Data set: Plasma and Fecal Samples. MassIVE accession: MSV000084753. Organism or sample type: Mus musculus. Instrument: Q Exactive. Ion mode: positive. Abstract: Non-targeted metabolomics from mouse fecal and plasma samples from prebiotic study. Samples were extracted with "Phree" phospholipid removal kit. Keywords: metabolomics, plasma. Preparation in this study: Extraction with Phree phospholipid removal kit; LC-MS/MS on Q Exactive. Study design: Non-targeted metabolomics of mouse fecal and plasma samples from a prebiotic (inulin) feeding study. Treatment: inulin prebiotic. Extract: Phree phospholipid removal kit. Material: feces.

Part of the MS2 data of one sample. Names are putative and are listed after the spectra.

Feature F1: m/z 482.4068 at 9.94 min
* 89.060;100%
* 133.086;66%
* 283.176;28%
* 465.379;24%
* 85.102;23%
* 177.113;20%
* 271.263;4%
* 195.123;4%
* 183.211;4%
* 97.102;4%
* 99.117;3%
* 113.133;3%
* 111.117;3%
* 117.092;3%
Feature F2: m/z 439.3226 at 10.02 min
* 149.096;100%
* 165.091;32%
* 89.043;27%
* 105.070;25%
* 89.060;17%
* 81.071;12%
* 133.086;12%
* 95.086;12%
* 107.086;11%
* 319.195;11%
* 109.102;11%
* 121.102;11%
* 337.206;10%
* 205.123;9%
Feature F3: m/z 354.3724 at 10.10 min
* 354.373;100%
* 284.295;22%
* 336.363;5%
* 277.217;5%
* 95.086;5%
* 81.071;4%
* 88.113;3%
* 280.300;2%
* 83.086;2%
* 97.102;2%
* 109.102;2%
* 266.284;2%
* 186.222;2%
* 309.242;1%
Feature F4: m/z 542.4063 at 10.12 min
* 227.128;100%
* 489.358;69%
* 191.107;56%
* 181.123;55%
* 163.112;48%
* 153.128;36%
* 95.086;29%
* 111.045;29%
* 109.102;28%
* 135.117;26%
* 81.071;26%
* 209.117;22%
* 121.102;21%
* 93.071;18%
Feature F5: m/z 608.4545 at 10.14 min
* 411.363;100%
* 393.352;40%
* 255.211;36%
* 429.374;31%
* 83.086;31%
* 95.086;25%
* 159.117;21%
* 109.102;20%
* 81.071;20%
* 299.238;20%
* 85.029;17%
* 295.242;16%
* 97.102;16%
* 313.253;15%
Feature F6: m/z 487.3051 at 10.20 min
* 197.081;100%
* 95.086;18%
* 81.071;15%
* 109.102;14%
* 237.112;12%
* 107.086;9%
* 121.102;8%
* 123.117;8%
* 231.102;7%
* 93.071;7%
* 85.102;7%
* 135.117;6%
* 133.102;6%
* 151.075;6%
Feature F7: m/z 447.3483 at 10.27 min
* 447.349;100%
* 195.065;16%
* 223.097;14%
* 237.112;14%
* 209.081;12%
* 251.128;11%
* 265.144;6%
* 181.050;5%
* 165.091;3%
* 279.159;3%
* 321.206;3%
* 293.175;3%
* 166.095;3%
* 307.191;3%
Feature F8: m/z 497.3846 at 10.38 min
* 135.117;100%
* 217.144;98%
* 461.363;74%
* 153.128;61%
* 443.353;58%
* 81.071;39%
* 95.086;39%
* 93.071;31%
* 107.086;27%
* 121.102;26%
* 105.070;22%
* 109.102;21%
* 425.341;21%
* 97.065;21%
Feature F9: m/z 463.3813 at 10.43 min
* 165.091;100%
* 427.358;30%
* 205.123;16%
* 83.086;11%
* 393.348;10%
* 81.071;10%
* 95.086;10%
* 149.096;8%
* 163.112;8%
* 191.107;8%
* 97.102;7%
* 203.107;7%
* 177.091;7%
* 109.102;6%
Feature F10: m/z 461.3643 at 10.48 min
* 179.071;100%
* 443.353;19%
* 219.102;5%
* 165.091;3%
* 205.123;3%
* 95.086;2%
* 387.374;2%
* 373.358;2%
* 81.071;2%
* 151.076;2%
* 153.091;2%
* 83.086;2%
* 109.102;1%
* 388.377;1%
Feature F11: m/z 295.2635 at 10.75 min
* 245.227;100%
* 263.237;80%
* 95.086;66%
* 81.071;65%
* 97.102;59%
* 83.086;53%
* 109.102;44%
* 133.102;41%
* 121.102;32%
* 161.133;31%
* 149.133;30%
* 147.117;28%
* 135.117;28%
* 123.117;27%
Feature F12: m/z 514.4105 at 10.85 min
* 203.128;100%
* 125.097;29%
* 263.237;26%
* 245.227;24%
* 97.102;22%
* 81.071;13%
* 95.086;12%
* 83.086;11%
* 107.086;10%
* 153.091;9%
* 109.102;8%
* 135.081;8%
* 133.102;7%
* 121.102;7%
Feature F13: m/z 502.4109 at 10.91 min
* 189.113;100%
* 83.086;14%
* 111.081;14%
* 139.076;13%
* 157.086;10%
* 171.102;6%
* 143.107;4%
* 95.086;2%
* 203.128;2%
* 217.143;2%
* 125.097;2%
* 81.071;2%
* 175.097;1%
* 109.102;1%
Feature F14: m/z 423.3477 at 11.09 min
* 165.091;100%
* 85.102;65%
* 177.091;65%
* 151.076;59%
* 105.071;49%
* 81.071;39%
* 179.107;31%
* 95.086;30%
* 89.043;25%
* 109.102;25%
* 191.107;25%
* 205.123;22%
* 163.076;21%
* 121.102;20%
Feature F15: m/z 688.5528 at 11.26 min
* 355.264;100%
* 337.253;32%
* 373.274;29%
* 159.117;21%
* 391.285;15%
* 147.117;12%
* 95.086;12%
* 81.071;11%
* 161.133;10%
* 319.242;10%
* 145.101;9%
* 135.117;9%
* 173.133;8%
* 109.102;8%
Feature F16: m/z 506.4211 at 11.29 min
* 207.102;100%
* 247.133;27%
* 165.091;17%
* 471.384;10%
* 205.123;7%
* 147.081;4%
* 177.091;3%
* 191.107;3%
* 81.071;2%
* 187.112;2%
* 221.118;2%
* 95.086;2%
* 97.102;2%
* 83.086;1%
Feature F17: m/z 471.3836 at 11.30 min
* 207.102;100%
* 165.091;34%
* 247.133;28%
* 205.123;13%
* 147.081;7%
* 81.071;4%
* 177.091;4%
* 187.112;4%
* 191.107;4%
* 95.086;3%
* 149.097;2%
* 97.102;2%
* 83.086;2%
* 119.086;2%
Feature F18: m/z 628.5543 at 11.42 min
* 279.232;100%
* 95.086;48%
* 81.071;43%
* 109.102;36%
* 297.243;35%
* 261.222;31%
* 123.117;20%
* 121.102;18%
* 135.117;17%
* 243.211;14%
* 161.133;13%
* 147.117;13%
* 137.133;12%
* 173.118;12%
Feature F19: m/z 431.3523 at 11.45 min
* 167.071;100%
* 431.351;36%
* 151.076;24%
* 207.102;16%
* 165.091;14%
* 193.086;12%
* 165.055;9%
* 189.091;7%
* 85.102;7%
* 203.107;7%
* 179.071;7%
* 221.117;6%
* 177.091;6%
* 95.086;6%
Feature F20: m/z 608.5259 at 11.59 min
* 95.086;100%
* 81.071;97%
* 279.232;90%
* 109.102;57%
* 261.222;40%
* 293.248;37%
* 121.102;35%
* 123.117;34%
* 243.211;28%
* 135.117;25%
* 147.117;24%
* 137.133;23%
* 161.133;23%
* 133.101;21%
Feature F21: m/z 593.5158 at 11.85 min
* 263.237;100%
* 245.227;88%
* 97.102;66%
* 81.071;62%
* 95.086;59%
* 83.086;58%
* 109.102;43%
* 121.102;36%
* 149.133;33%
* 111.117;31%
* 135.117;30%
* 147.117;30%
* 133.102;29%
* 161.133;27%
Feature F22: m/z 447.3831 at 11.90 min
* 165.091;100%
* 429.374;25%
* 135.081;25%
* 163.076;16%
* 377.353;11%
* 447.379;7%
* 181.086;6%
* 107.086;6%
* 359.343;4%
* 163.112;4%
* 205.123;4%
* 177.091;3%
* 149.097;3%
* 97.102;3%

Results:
F1 (482.4068): Ion C25H56NO7+, likely [M+NH4]+ of C25H52O7; structure open. Class: Organooxygen compounds.
Candidates for C25H52O7 [M+NH4]+, with the chance of each: CCCCCCCCCCCCCOCCOCCOCCOCCOCCOCCO, p=0.30; CC(C)CCCCCCCCCCOCCOCCOCCOCCOCCOCCO, p=0.09; none of these, p=0.61
Peak assignments: 85.102 C6H13+; 283.176 C12H27O7+ (loss of C13H29N); 465.379 C25H53O7+ (loss of NH3)
F2 (439.3226): Ion formula C29H43O3+; adduct and structure open. Class: Prenol lipids.
Peak assignments: 81.071 C6H9+; 95.086 C7H11+; 105.070 C8H9+; 107.086 C8H11+; 109.102 C8H13+; 121.102 C9H13+; 149.096 C10H13O+; 165.091 C10H13O2+; 205.123 C13H17O2+
F3 (354.3724): Best ion formula, uncertain: C23H48NO+.
Peak assignments: 81.071 C6H9+; 83.086 C6H11+; 88.113 C5H14N+; 95.086 C7H11+; 97.102 C7H13+; 109.102 C8H13+; 186.222 C12H28N+ (loss of C11H20O); 266.284 C18H36N+ (loss of C5H12O); 280.300 C19H38N+ (loss of C4H10O); 284.295 C18H38NO+ (loss of C5H10); 336.363 C23H46N+ (loss of H2O); 354.373 C23H48NO+ precursor
F4 (542.4063): Ion C30H56NO7+, likely [M+NH4]+ of C30H52O7; structure open.
Peak assignments: 81.071 C6H9+; 93.071 C7H9+; 95.086 C7H11+; 109.102 C8H13+; 111.045 C6H7O2+; 121.102 C9H13+; 135.117 C10H15+; 153.128 C10H17O+; 163.112 C11H15O+; 181.123 C11H17O2+; 191.107 C12H15O2+; 209.117 C12H17O3+; 227.128 C12H19O4+; 489.358 C30H49O5+ (loss of 2 H2O + NH3)
F5 (608.4545): Ion C35H62NO7+, likely [M+NH4]+ of C35H58O7; structure open. Class: Steroids and steroid derivatives.
Peak assignments: 81.071 C6H9+; 83.086 C6H11+; 85.029 C4H5O2+; 95.086 C7H11+; 97.102 C7H13+; 109.102 C8H13+; 159.117 C12H15+; 255.211 C19H27+; 295.242 C22H31+; 299.238 C21H31O+; 313.253 C22H33O+; 411.363 C29H47O+ (loss of C6H15NO6); 429.374 C29H49O2+ (loss of C6H13NO5)
F6 (487.3051): Ion formula C29H43O6+; adduct and structure open. Class: Prenol lipids.
Peak assignments: 81.071 C6H9+; 85.102 C6H13+; 93.071 C7H9+; 95.086 C7H11+; 107.086 C8H11+; 109.102 C8H13+; 121.102 C9H13+; 123.117 C9H15+; 133.102 C10H13+; 135.117 C10H15+; 151.075 C9H11O2+; 197.081 C10H13O4+; 231.102 C14H15O3+; 237.112 C13H17O4+
F7 (447.3483): Best ion formula, uncertain: C28H47O4+.
Peak assignments: 165.091 C10H13O2+; 181.050 C9H9O4+; 195.065 C10H11O4+; 209.081 C11H13O4+; 223.097 C12H15O4+; 237.112 C13H17O4+; 251.128 C14H19O4+ (loss of C14H28); 265.144 C15H21O4+ (loss of C13H26); 279.159 C16H23O4+ (loss of C12H24); 293.175 C17H25O4+ (loss of C11H22); 307.191 C18H27O4+ (loss of C10H20); 321.206 C19H29O4+ (loss of C9H18); 447.349 C28H47O4+ precursor
F8 (497.3846): Best ion formula, uncertain: C29H53O6+.
Peak assignments: 81.071 C6H9+; 93.071 C7H9+; 95.086 C7H11+; 97.065 C6H9O+; 105.070 C8H9+; 107.086 C8H11+; 109.102 C8H13+; 121.102 C9H13+; 135.117 C10H15+; 153.128 C10H17O+; 217.144 C11H21O4+; 425.341 C29H45O2+ (loss of H8O4); 443.353 C29H47O3+ (loss of 3 H2O); 461.363 C29H49O4+ (loss of 2 H2O)
F9 (463.3813): Ion C29H51O4+, likely [M+H]+ of C29H50O4; structure open. Class: Prenol lipids.
Candidates for C29H50O4 [M+H]+, with the chance of each: Cc1c(C)c2c(c(C)c1O)CCC(C)(CCCC(C)CCCC(C)(O)CCCC(C)(C)O)O2, p=0.24; Cc1c(C)c2c(c(C)c1O)CCC(C)(CCCC(C)CC(O)CC(C)CCCC(C)(C)O)O2, p=0.09; none of these, p=0.67
Peak assignments: 81.071 C6H9+; 83.086 C6H11+; 95.086 C7H11+; 97.102 C7H13+; 109.102 C8H13+; 149.096 C10H13O+; 163.112 C11H15O+; 165.091 C10H13O2+; 177.091 C11H13O2+; 191.107 C12H15O2+; 203.107 C13H15O2+; 205.123 C13H17O2+; 427.358 C29H47O2+ (loss of 2 H2O)
F10 (461.3643): Level 4: C29H49O4+.
Peak assignments: 179.071 C10H11O3+; 219.102 C13H15O3+; 443.353 C29H47O3+ (loss of H2O)
F11 (295.2635): Ion formula C19H35O2+; adduct and structure open. Class: Fatty Acyls.
Peak assignments: 81.071 C6H9+; 83.086 C6H11+; 95.086 C7H11+; 97.102 C7H13+ (loss of C12H22O2); 109.102 C8H13+ (loss of C11H22O2); 121.102 C9H13+ (loss of C10H22O2); 123.117 C9H15+ (loss of C10H20O2); 133.102 C10H13+ (loss of C9H22O2); 135.117 C10H15+ (loss of C9H20O2); 147.117 C11H15+ (loss of C8H20O2); 149.133 C11H17+ (loss of C8H18O2); 161.133 C12H17+ (loss of C7H18O2); 245.227 C18H29+ (loss of CH6O2); 263.237 C18H31O+ (loss of CH4O)
F12 (514.4105): Ion formula C29H56NO6+; adduct and structure open. Class: Fatty Acyls.
Peak assignments: 81.071 C6H9+; 83.086 C6H11+; 95.086 C7H11+; 97.102 C7H13+; 107.086 C8H11+; 109.102 C8H13+; 121.102 C9H13+; 125.097 C8H13O+; 133.102 C10H13+; 135.081 C9H11O+; 153.091 C9H13O2+; 203.128 C10H19O4+; 245.227 C18H29+; 263.237 C18H31O+
F13 (502.4109): Ion formula C28H56NO6+; adduct and structure open. Class: Fatty Acyls.
Peak assignments: 83.086 C6H11+; 111.081 C7H11O+; 139.076 C8H11O2+; 143.107 C8H15O2+; 157.086 C8H13O3+; 171.102 C9H15O3+; 189.113 C9H17O4+
F14 (423.3477): Best ion formula, uncertain: C26H47O4+.
Peak assignments: 81.071 C6H9+; 85.102 C6H13+; 95.086 C7H11+; 105.071 C8H9+; 109.102 C8H13+; 121.102 C9H13+; 151.076 C9H11O2+; 163.076 C10H11O2+; 165.091 C10H13O2+; 177.091 C11H13O2+; 179.107 C11H15O2+; 191.107 C12H15O2+; 205.123 C13H17O2+
F15 (688.5528): Ion C42H74NO6+, likely [M+NH4]+ of C42H70O6; structure open. Class: Steroids and steroid derivatives.
Candidates for C42H70O6 [M+NH4]+, with the chance of each: cholic acid-C18:2, CCCCCC=CCC=CCCCCCCCC(=O)OC1CCC2(C)C(C1)CC(O)C1C2CC(O)C2(C)C(C(C)CCC(=O)O)CCC12, p=0.24; none of these, p=0.76
Peak assignments: 81.071 C6H9+; 95.086 C7H11+; 109.102 C8H13+; 135.117 C10H15+; 145.101 C11H13+; 147.117 C11H15+; 159.117 C12H15+; 161.133 C12H17+; 173.133 C13H17+; 319.242 C24H31+; 337.253 C24H33O+; 355.264 C24H35O2+; 373.274 C24H37O3+; 391.285 C24H39O4+
F16 (506.4211): Ion formula C31H56NO4+; adduct and structure open. Class: Prenol lipids.
Peak assignments: 147.081 C10H11O+; 165.091 C10H13O2+; 205.123 C13H17O2+; 207.102 C12H15O3+; 247.133 C15H19O3+; 471.384 C31H51O3+ (loss of H2O + NH3)
F17 (471.3836): Ion formula C31H51O3+; adduct and structure open. Class: Prenol lipids.
Peak assignments: 81.071 C6H9+; 147.081 C10H11O+; 165.091 C10H13O2+; 177.091 C11H13O2+; 205.123 C13H17O2+; 207.102 C12H15O3+; 247.133 C15H19O3+
F18 (628.5543): Ion C37H74NO6+, likely [M+NH4]+ of C37H70O6; structure open. Class: Fatty Acyls.
Peak assignments: 81.071 C6H9+; 95.086 C7H11+; 109.102 C8H13+; 121.102 C9H13+; 123.117 C9H15+; 135.117 C10H15+; 137.133 C10H17+; 147.117 C11H15+; 161.133 C12H17+; 173.118 C9H17O3+; 243.211 C18H27+; 261.222 C18H29O+; 279.232 C18H31O2+; 297.243 C18H33O3+
F19 (431.3523): Ion formula C28H47O3+; adduct and structure open. Class: Prenol lipids.
Peak assignments: 85.102 C6H13+; 95.086 C7H11+; 151.076 C9H11O2+; 165.055 C9H9O3+; 165.091 C10H13O2+; 167.071 C9H11O3+; 177.091 C11H13O2+; 179.071 C10H11O3+; 189.091 C12H13O2+; 193.086 C11H13O3+; 203.107 C13H15O2+; 207.102 C12H15O3+; 221.117 C13H17O3+; 431.351 C28H47O3+ precursor
F20 (608.5259): Ion C37H70NO5+, likely [M+NH4]+ of C37H66O5; structure open.
Peak assignments: 81.071 C6H9+; 95.086 C7H11+; 109.102 C8H13+; 121.102 C9H13+; 123.117 C9H15+; 133.101 C10H13+; 135.117 C10H15+; 137.133 C10H17+; 147.117 C11H15+; 161.133 C12H17+; 243.211 C18H27+; 261.222 C18H29O+; 279.232 C18H31O2+; 293.248 C19H33O2+
F21 (593.5158): Ion formula C37H69O5+; adduct and structure open. Class: Fatty Acyls.
Peak assignments: 81.071 C6H9+; 83.086 C6H11+; 95.086 C7H11+; 97.102 C7H13+; 109.102 C8H13+; 111.117 C8H15+; 121.102 C9H13+; 133.102 C10H13+; 135.117 C10H15+; 147.117 C11H15+; 149.133 C11H17+; 161.133 C12H17+; 245.227 C18H29+; 263.237 C18H31O+
F22 (447.3831): Ion formula C29H51O3+; adduct and structure open. Class: Prenol lipids.
Peak assignments: 107.086 C8H11+; 135.081 C9H11O+; 163.076 C10H11O2+; 165.091 C10H13O2+; 181.086 C10H13O3+; 429.374 C29H49O2+ (loss of H2O)
